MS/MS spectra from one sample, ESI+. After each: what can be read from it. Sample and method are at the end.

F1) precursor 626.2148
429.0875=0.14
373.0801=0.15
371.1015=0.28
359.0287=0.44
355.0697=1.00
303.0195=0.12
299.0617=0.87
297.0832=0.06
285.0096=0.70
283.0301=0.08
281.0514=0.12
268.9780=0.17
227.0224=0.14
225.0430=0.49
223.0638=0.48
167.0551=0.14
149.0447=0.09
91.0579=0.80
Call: Unassigned. RT 12.9 min.

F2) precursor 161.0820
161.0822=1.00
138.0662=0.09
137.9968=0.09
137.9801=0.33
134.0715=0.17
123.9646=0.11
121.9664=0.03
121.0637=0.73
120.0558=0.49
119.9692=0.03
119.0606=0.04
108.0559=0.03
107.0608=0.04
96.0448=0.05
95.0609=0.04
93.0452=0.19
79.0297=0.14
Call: Composition C8H9N4+; not identified further. RT 12.8 min.
Assigned peaks: m/z 161.0822 C8H9N4+ precursor; m/z 134.0715 C7H8N3+ (HCN lost); m/z 121.0637 C6H7N3+•; m/z 120.0558 C6H6N3+ (C2H3N lost); m/z 119.0606 C7H7N2+ (CH2N2 lost); m/z 108.0559 C5H6N3+ (C3H3N lost); m/z 107.0608 C6H7N2+ (C2H2N2 lost); m/z 95.0609 C5H7N2+ (C3H2N2 lost); m/z 93.0452 C5H5N2+ (C3H4N2 lost); m/z 79.0297 C4H3N2+ (C4H6N2 lost)

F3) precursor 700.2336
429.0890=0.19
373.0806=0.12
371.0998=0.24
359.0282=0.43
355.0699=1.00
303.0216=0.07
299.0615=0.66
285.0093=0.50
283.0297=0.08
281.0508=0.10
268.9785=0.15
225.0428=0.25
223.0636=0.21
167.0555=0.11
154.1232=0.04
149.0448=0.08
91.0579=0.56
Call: Unassigned. RT 12.5 min.

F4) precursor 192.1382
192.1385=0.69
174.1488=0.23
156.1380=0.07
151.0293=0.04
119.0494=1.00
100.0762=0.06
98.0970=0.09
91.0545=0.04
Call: Composition C12H18NO+; not identified further. RT 14.3 min.
Assigned peaks: m/z 192.1385 C12H18NO+ precursor; m/z 119.0494 C8H7O+ (C4H11N lost); m/z 100.0762 C5H10NO+ (C7H8 lost); m/z 98.0970 C6H12N+ (C6H6O lost); m/z 91.0545 C7H7+

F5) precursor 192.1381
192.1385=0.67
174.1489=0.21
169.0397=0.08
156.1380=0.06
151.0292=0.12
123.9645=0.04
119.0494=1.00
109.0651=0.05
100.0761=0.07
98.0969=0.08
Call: Composition C12H18NO+; not identified further. RT 14.7 min.
Assigned peaks: m/z 192.1385 C12H18NO+ precursor; m/z 119.0494 C8H7O+ (C4H11N lost); m/z 109.0651 C7H9O+ (C5H9N lost); m/z 100.0761 C5H10NO+ (C7H8 lost); m/z 98.0969 C6H12N+ (C6H6O lost)

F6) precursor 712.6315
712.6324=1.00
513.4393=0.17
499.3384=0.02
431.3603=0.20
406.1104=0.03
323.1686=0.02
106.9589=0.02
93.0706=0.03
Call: Unknown. RT 12.8 min.

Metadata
Source given for the study: environmental samples
Mass spectrometer: Q Exactive
Study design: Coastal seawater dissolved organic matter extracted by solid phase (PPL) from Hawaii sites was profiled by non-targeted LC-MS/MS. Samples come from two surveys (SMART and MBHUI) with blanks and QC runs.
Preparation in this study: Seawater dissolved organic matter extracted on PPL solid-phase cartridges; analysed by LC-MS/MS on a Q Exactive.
Setting: coastal survey (MBHUI)
Material: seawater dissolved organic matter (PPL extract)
Extract: PPL solid phase extraction
Title: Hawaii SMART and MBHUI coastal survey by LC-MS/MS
